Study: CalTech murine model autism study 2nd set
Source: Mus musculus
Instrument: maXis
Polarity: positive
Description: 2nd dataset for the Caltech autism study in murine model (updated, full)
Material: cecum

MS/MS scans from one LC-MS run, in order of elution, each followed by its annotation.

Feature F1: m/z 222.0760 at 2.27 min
162.056;100 "C9H8NO2+ (C2H4O2 lost)"|222.076;67 "C11H12NO4+ precursor"|190.051;32 "C10H8NO3+ (CH4O lost)"|163.059;16|117.048;4|198.041;4|107.048;4|116.051;4|191.053;3|148.038;2|177.059;2
What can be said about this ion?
Likely formula C11H11NO4 ([M+H]+, ion C11H12NO4+). (p = 0.93).
Candidates for C11H11NO4 [M+H]+, with the chance of each: Methyl 5-hydroxyoxindole-3-acetate, COC(=O)CC1C(=O)Nc2ccc(O)cc21 (0.12) | something else (0.88)

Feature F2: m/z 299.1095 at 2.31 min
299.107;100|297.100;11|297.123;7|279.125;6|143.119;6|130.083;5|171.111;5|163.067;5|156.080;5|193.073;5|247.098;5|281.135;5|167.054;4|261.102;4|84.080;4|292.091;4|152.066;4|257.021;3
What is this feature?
Unknown.

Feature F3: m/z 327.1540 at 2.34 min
250.108;100 "C13H16NO4+ (C2H7NO2 lost)"|292.118;80 "C15H18NO5+ (H2O + NH3 lost)"|267.134;64 "C13H19N2O4+ (C2H4O2 lost)"|274.109;43 "C15H16NO4+ (2 H2O + NH3 lost)"|222.113;40 "C12H16NO3+"|182.080;40 "C9H12NO3+"|224.126;36|327.155;34 "C15H23N2O6+ precursor"|264.125;30 "C14H18NO4+ (CH5NO2 lost)"|164.068;23|166.051;22 "C8H8NO3+"|178.122;20 "C11H16NO+"|249.124;18 "C13H17N2O3+ (C2H6O3 lost)"|251.111;17|281.085;16|250.081;15|86.097;15 "C5H12N+"|263.102;12 "C13H15N2O4+ (C2H8O2 lost)"
What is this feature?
The ion is C15H23N2O6+. (p = 0.99)

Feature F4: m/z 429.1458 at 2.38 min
331.168;100 "C15H27N2O4S+ (H3PO4 lost)"|429.146;54 "C15H30N2O8PS+ precursor"|261.126;23|159.058;20|332.173;14|142.087;12 "C7H12NO2+"|359.104;9 "C11H24N2O7PS+ (C4H6O lost)"|86.097;8 "C5H12N+"|184.097;7 "C9H14NO3+"|243.119;5|427.237;5|124.076;5 "C7H10NO+"|427.294;5|262.129;5|360.105;4|132.046;4|333.164;4|201.123;4
Identity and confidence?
Likely formula C15H29N2O8PS ([M+H]+, ion C15H30N2O8PS+). Likely class: Carboxylic acids and derivatives. (p = 0.93).
Candidates for C15H29N2O8PS [M+H]+, with the chance of each: butanoyl-4'-phosphopantetheine, CCCC(=O)SCCNC(=O)CCNC(=O)C(O)C(C)(C)COP(=O)(O)O (0.10) | something else (0.90)

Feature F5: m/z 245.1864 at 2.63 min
245.186;100 "C12H25N2O3+ precursor"|86.097;98 "C5H12N+"|221.155;10|199.179;10|236.099;9|227.143;8|179.121;7|197.104;6|214.097;6|87.101;6|170.055;6|188.056;6|199.110;6|229.138;6|183.074;5|196.072;5|159.118;5|83.051;5
Annotation?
Likely formula C12H24N2O3 ([M+H]+, ion C12H25N2O3+). Likely class: Carboxylic acids and derivatives. (p = 0.90).
Candidates for C12H24N2O3 [M+H]+, with the chance of each: Leucylleucine, CC(C)CC(N)C(=O)NC(CC(C)C)C(=O)O (0.10) | H-Leu-Ile-OH, CCC(C)C(NC(=O)C(N)CC(C)C)C(=O)O (0.08) | something else (0.82)

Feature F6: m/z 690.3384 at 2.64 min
213.123;100 "C10H17N2O3+"|690.334;61 "C37H43F3N7O3+ precursor"|687.332;28|672.331;24 "C37H41F3N7O2+ (H2O lost)"|688.305;17|214.123;15|86.096;12 "C5H12N+"|136.074;12|248.097;11|636.314;11 "C35H41F3N5O3+ (C2H2N2 lost)"|213.093;11|182.129;10|329.112;10|312.155;10|688.824;9|200.086;9|230.082;9|159.091;8 "C10H11N2+"
Which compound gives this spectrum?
Level 4: C37H42F3N7O3 | [M+H]+.

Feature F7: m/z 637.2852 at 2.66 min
637.286;100 "C33H41N4O9+ precursor"|452.218;57 "C25H30N3O5+"|311.140;55 "C18H19N2O3+"|619.276;36 "C33H39N4O8+ (H2O lost)"|593.297;31 "C32H41N4O7+ (CO2 lost)"|166.085;18 "C7H10N4O+•"|164.069;16|453.220;16|339.134;15 "C19H19N2O4+"|478.201;14|313.155;13 "C18H21N2O3+"|312.145;12|594.297;12|620.280;12|337.117;9|338.129;9 "C22H16N3O+"|297.125;9 "C17H17N2O3+"|479.207;9 "C28H31O7+"
Annotation?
Likely formula C33H40N4O9 ([M+H]+, ion C33H41N4O9+). (p = 0.91).
Candidates for C33H40N4O9 [M+H]+, with the chance of each: CC1=C(CCC(=O)O)C(=Cc2[nH]c(CC3NC(=O)C(C(O)CO)=C3C)c(C)c2CCC(=O)O)N=C1C=C1NC(=O)C(C)=C1CCO (in silico) (0.06) | Cc1c(C=O)[nH]c(Cc2[nH]c3c(c2C)C(=O)C(C(=O)O)C3c2[nH]c(CC3NC(=O)C(CO)C3C)c(C)c2CCC(=O)O)c1CCO (in silico) (0.04) | something else (0.90)

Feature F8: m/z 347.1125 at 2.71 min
311.091;100 "C18H15O5+ (2 H2O lost)"|283.097;80 "C17H15O4+ (CH2O2 + H2O lost)"|241.087;34 "C15H13O3+"|312.095;30|329.101;26 "C18H17O6+ (H2O lost)"|223.076;24 "C15H11O2+"|265.086;21 "C17H13O3+ (CH6O4 lost)"|301.107;16 "C17H17O5+ (CH2O2 lost)"|284.100;11|195.079;11|213.095;8|219.082;8|330.112;6|132.098;6|147.047;5|191.090;5|331.196;5|334.852;5
Which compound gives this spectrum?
Likely formula C18H18O7 ([M+H]+, ion C18H19O7+). (p = 0.97)

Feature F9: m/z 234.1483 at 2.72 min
216.139;100 "C14H18NO+ (H2O lost)"|201.115;90 "C13H15NO+•"|234.150;70 "C14H20NO2+ precursor"|202.119;32|186.093;21|173.083;17 "C11H11NO+•"|172.076;16 "C11H10NO+ (C3H10O lost)"|202.039;15|217.143;14|215.126;14|197.113;14|145.090;11|221.142;11 "C13H19NO2+•"|194.095;11|211.039;10|214.072;9|217.086;9|151.108;8
Which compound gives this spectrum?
The ion is C14H20NO2+. (p = 0.97)

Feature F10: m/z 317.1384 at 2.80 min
281.116;100 "C18H17O3+ (2 H2O lost)"|133.064;30 "C9H9O+"|282.120;19|205.086;10 "C12H13O3+"|187.076;10 "C12H11O2+"|161.060;9 "C10H9O2+"|239.106;9 "C16H15O2+ (C2H6O3 lost)"|145.064;9 "C10H9O+"|107.049;7 "C7H7O+"|263.105;6 "C18H15O2+ (3 H2O lost)"|299.131;5|134.069;4|283.124;3|315.177;3|179.073;3|269.190;3|317.142;3|123.045;2
Best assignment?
Likely formula C18H20O5 ([M+H]+, ion C18H21O5+). (p = 0.98)

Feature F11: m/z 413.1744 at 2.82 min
283.111;100 "C13H19N2O3S+"|206.082;45 "C11H12NO3+"|149.075;18 "C5H13N2OS+"|395.164;18 "C19H27N2O5S+ (H2O lost)"|411.216;14|284.112;9|107.049;9 "C7H7O+"|86.096;8 "C5H12N+"|205.095;8|261.126;7 "C11H21N2O3S+"|396.166;7|159.059;6 "C6H11N2OS+"|136.073;6|411.153;5|116.063;4|120.080;4 "C8H10N+"|218.119;4 "C10H20NO2S+"|292.130;4
What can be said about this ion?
Likely formula C19H28N2O6S ([M+H]+, ion C19H29N2O6S+). (p = 0.92).
Candidates for C19H28N2O6S [M+H]+, with the chance of each: CC(C)(CO)C(O)C(=O)NCCC(=O)NCCSC(=O)Cc1ccc(O)cc1 (in silico) (0.19) | something else (0.81)

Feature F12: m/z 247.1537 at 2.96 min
229.144;100 "C12H21O4+ (H2O lost)"|193.122;21 "C12H17O2+ (3 H2O lost)"|165.127;18 "C11H17O+ (CH6O4 lost)"|147.116;17 "C11H15+"|211.134;10 "C12H19O3+ (2 H2O lost)"|230.147;10|175.112;9 "C12H15O+ (H8O4 lost)"|119.087;5|229.100;3|123.117;3|157.102;3|81.070;3|91.050;3|166.131;3|98.073;3|231.142;2|205.140;2|79.056;2
Best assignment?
Likely formula C12H22O5 ([M+H]+, ion C12H23O5+). (p = 0.97).
Candidates for C12H22O5 [M+H]+, with the chance of each: 3-hydroxydodecanedioic acid, O=C(O)CCCCCCCCC(O)CC(=O)O (0.30) | 6-hydroxydodecanedioic acid, O=C(O)CCCCCC(O)CCCCC(=O)O (0.05) | 5-hydroxydodecanedioic acid, O=C(O)CCCCCCC(O)CCCC(=O)O (0.05) | 4-hydroxydodecanedioic acid, O=C(O)CCCCCCCC(O)CCC(=O)O (in silico) (0.05) | something else (0.55)

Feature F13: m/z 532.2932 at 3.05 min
496.272;100 "C26H42NO6S+ (2 H2O lost)"|335.239;34|208.064;27 "C7H14NO4S+"|126.023;27 "C2H8NO3S+"|478.262;27 "C26H40NO5S+ (3 H2O lost)"|514.286;23 "C26H44NO7S+ (H2O lost)"|460.258;17|86.097;13 "C5H12N+"|532.288;13|497.277;13|519.414;12|479.262;10|211.147;10 "C16H19+"|196.026;10 "C5H10NO5S+"|336.240;9|353.244;8|294.228;8 "C14H32NO5+"|120.080;7 "C8H10N+"
Best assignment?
Likely formula C26H45NO8S ([M+H]+, ion C26H46NO8S+). Likely class: Steroids and steroid derivatives. (p = 0.92)

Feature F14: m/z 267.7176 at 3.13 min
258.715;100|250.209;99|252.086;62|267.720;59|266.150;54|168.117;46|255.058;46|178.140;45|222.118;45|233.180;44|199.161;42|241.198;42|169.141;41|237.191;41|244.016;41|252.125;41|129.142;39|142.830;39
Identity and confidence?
Unassigned.

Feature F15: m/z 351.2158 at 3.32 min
315.194;100 "C20H27O3+ (2 H2O lost)"|316.202;38 "C20H28O3+•"|213.166;27|351.212;27|295.226;24 "C18H31O3+ (C2O2 lost)"|297.185;19 "C20H25O2+ (3 H2O lost)"|277.211;18|121.099;17|229.120;13|177.125;12|247.132;12 "C15H19O3+"|349.160;12|107.087;11 "C8H11+"|224.071;11|313.233;11|211.111;10|159.116;10 "C12H15+"|211.147;10
What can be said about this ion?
The ion is C20H31O5+. (p = 0.91).
Candidates for C20H30O5 [M+H]+, with the chance of each: uprolide D, C=C1CCCC(C)C(O)C2OC(=O)C(=C)C2CC(O)C2(C)CCC1O2 (0.10) | C=C1CCC2C(C)(CO)C(O)CCC2(C)C1CCC1=C(O)COC1=O (0.03) | something else (0.87)

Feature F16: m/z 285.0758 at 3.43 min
285.075;100 "C16H13O5+ precursor"|270.050;13 "C15H10O5+•"|242.056;3 "C14H10O4+•"|225.055;3 "C14H9O3+ (C2H4O2 lost)"|158.074;2 "C11H10O+•"|271.053;2|214.066;2|169.062;2|116.076;1|229.085;1 "C14H13O3+ (C2O2 lost)"|252.125;1|168.056;1 "C12H8O+•"|136.065;1|196.053;1 "C13H8O2+•"|253.106;1|198.069;1|274.203;1|266.176;1
What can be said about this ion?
The ion is C16H13O5+. (p = 1.00)

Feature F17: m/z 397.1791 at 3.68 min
267.115;100 "C13H19N2O2S+"|379.169;38 "C19H27N2O4S+ (H2O lost)"|268.117;21|149.075;20 "C5H13N2OS+"|190.085;20 "C11H12NO2+"|395.242;12|142.083;9|102.036;6 "C4H8NS+"|395.213;6|91.057;5 "C4H11S+"|217.133;5 "C13H17N2O+"|159.061;5|196.079;5 "C10H14NOS+"|203.107;5 "C13H15O2+"|263.078;5|120.045;5 "C7H6NO+"|395.296;5|277.207;5
Annotation?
Likely formula C19H28N2O5S ([M+H]+, ion C19H29N2O5S+). (p = 0.93).
Candidates for C19H28N2O5S [M+H]+, with the chance of each: CC(C)(CO)C(O)C(=O)NCCC(=O)NCCSC(=O)Cc1ccccc1 (in silico) (0.22) | something else (0.78)

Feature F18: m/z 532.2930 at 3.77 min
514.281;100 "C26H44NO7S+ (H2O lost)"|478.259;84|253.195;74 "C19H25+"|532.294;69 "C26H46NO8S+ precursor"|460.251;53 "C26H38NO4S+ (H8O4 lost)"|496.268;47|255.210;46 "C19H27+"|335.236;41 "C24H31O+"|126.023;40 "C2H8NO3S+"|256.212;31|271.207;30 "C19H27O+"|199.148;27 "C15H19+"|283.240;24 "C21H31+"|479.262;19|293.229;19 "C19H33S+"|497.281;18 "C26H43NO6S+•"|183.119;17|254.199;17
What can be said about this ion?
Likely formula C26H45NO8S ([M+H]+, ion C26H46NO8S+). Likely class: Steroids and steroid derivatives. (p = 0.96)

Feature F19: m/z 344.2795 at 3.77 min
308.259;100 "C19H34NO2+ (2 H2O lost)"|326.267;57 "C19H36NO3+ (H2O lost)"|309.262;18|273.228;15|121.101;11 "C9H13+"|290.249;10 "C19H32NO+ (3 H2O lost)"|278.251;8|308.175;8|307.209;8|110.060;7 "C6H8NO+"|255.197;7 "C15H27O3+ (C4H11NO lost)"|262.248;7|136.111;7 "C9H14N+"|134.096;7 "C9H12N+"|189.129;7 "C13H17O+"|256.119;7|218.124;6|163.110;6
Which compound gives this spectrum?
The ion is C19H38NO4+. (p = 0.98)

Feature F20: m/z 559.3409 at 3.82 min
461.374;100 "C28H49N2O3+ (H2O4S lost)"|462.377;31|443.363;18 "C25H51N2O2S+"|479.383;13 "C28H51N2O4+ (SO3 lost)"|425.352;11|557.391;9|559.343;7 "C28H51N2O7S+ precursor"|408.326;5|444.370;5|426.352;5|463.381;4|319.246;4|480.385;3|337.255;2|86.096;2|557.320;2|556.303;2
Annotation?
Likely formula C28H50N2O7S ([M+H]+, ion C28H51N2O7S+). Likely class: Steroids and steroid derivatives. (p = 0.92).
Candidates for C28H50N2O7S [M+H]+, with the chance of each: CC(CCC(=O)NCCCCN)C1CCC2C3C(O)CC4CC(OS(=O)(=O)O)CCC4(C)C3CC(O)C12C (in silico) (0.17) | CC(CCC(=O)NCCCCN)C1CCC2C3C(O)CC4CC(O)CCC4(C)C3CC(OS(=O)(=O)O)C12C (in silico) (0.04) | CC(CCC(=O)NCCCCN)C1CCC2C3C(OS(=O)(=O)O)CC4CC(O)CCC4(C)C3CC(O)C12C (in silico) (0.03) | something else (0.76)

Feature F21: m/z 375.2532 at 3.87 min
357.241;100 "C23H33O3+ (H2O lost)"|375.253;62 "C23H35O4+ precursor"|373.271;38|339.232;36 "C23H31O2+ (2 H2O lost)"|321.221;14 "C23H29O+ (3 H2O lost)"|358.242;14|101.058;13|121.101;13 "C9H13+"|223.149;12|324.263;10|339.170;10|213.130;10|169.101;9 "C13H13+"|315.236;8|145.102;8 "C11H13+"|159.117;7 "C12H15+"|123.081;7 "C8H11O+"|213.157;7
Annotation?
The ion is C23H35O4+. (p = 0.98)

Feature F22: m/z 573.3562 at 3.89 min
475.390;100 "C29H51N2O3+ (H2O4S lost)"|476.393;28|457.381;17 "C26H53N2O2S+"|493.400;17 "C29H53N2O4+ (SO3 lost)"|439.367;15|458.386;8|573.361;7 "C29H53N2O7S+ precursor"|494.406;5|440.372;4|86.097;4 "C5H12N+"|571.310;3|495.414;3|570.316;3|337.254;2|571.266;2|477.394;2|476.329;2|475.302;2
What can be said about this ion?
Likely formula C29H52N2O7S ([M+H]+, ion C29H53N2O7S+). Likely class: Steroids and steroid derivatives. (p = 0.95).
Candidates for C29H52N2O7S [M+H]+, with the chance of each: CC(CCC(=O)NCCCCCN)C1CCC2C3C(O)CC4CC(OS(=O)(=O)O)CCC4(C)C3CC(O)C12C (in silico) (0.17) | CC(CCC(=O)NCCCCCN)C1CCC2C3C(O)CC4CC(O)CCC4(C)C3CC(OS(=O)(=O)O)C12C (in silico) (0.03) | something else (0.80)

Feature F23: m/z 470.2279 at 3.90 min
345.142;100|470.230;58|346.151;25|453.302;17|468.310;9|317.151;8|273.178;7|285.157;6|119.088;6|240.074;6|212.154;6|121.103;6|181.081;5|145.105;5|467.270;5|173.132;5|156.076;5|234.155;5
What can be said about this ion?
No confident match or formula.

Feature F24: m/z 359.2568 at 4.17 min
341.248;100 "C23H33O2+ (H2O lost)"|359.257;72 "C23H35O3+ precursor"|147.117;26 "C11H15+"|175.149;19 "C13H19+"|121.098;18|342.253;16|129.070;15 "C10H9+"|173.134;13|159.119;13|171.116;13 "C13H15+"|323.235;13 "C23H31O+ (2 H2O lost)"|133.104;13|239.176;13|281.225;13 "C21H29+ (C2H6O3 lost)"|109.099;11|179.100;11|311.234;11|317.089;10
Which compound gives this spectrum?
The ion is C23H35O3+. (p = 0.90)

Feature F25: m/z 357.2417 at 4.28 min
339.233;100 "C23H31O2+ (H2O lost)"|357.240;89 "C23H33O3+ precursor"|321.218;30|133.103;15|213.124;13|199.148;13 "C15H19+"|123.115;11|159.114;11|197.133;11 "C15H17+"|355.259;10|183.114;9|217.156;8|243.174;8 "C17H23O+"|121.099;8|237.163;8 "C18H21+"|253.159;8 "C18H21O+"|297.214;8|187.116;8
Best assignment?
The ion is C23H33O3+. Likely class: Steroids and steroid derivatives. (p = 0.98)

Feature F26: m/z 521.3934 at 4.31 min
521.395;100 "C30H53N2O5+ precursor"|131.119;62 "C6H15N2O+"|485.376;30 "C30H49N2O3+ (2 H2O lost)"|501.321;23|519.381;20|486.378;19|503.385;19 "C30H51N2O4+ (H2O lost)"|185.130;12 "C9H17N2O2+"|438.279;12|114.091;11 "C6H12NO+"|467.362;10 "C30H47N2O2+ (3 H2O lost)"|518.333;10|337.251;9 "C19H33N2O3+"|519.344;9|437.307;8|465.298;8|132.120;8|159.121;8
Annotation?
The ion is C30H53N2O5+. Likely class: Steroids and steroid derivatives. (p = 0.96).
Candidates for C30H52N2O5 [M+H]+, with the chance of each: CCCNC(=O)CCNC(=O)CCC(C)C1CCC2C3C(O)CC4CC(O)CCC4(C)C3CC(O)C12C (0.10) | CC(=O)NCCCCNC(=O)CCC(C)C1CCC2C3C(O)C(O)C4CC(O)CCC4(C)C3CCC12C (in silico) (0.03) | something else (0.87)

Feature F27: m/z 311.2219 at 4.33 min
293.213;100 "C18H29O3+ (H2O lost)"|311.224;22 "C18H31O4+ precursor"|121.099;16|275.199;15 "C18H27O2+ (2 H2O lost)"|294.214;12|139.111;11 "C9H15O+"|109.100;10 "C8H13+"|247.207;10 "C17H27O+ (CH2O2 + H2O lost)"|81.069;9 "C6H9+"|151.110;8|95.079;8|280.204;8|135.116;8|177.124;8|264.181;7|278.188;7|83.087;6|235.071;6
Which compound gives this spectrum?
The ion is C18H31O4+. (p = 0.99)

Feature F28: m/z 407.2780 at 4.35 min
371.259;100 "C24H35O3+ (2 H2O lost)"|389.267;70 "C24H37O4+ (H2O lost)"|407.279;23 "C24H39O5+ precursor"|372.260;20|239.180;12|325.255;12|199.148;12 "C15H19+"|197.133;12 "C15H17+"|390.275;11 "C24H38O4+•"|353.245;11 "C24H33O2+ (3 H2O lost)"|213.165;9 "C16H21+"|254.206;7|261.148;7 "C16H21O3+"|145.102;7 "C11H13+"|405.210;7|307.241;6 "C23H31+"|159.118;6 "C12H15+"|171.114;6
Annotation?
The ion is C24H39O5+. Likely class: Steroids and steroid derivatives. (p = 1.00)

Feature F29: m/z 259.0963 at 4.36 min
149.059;100 "C9H9O2+ (*C(=O)C(C)c1ccc(O)cc1)"|259.095;44 "C15H15O4+ precursor"|121.065;25 "C8H9O+ (*C(C)c1ccc(O)cc1)"|137.059;23 "C8H9O2+"|165.055;16 "C9H9O3+ (*C(C)C(=O)c1ccc(O)cc1O)"|150.063;13|241.088;10|213.093;8 "C14H13O2+ (CH2O2 lost)"|122.068;5|220.166;4|235.086;3|148.057;3|183.017;2|85.099;2|123.073;2|229.127;2|91.054;2|196.083;2
Annotation?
Best structure, with high confidence: O-Desmethylangolensin, CC(C(=O)c1ccc(O)cc1O)c1ccc(O)cc1 (C15H14O4, [M+H]+). Likely class: Stilbenes. (p = 0.94).
Candidates for C15H14O4 [M+H]+, with the chance of each: O-Desmethylangolensin, CC(C(=O)c1ccc(O)cc1O)c1ccc(O)cc1 (0.94) | something else (0.06)
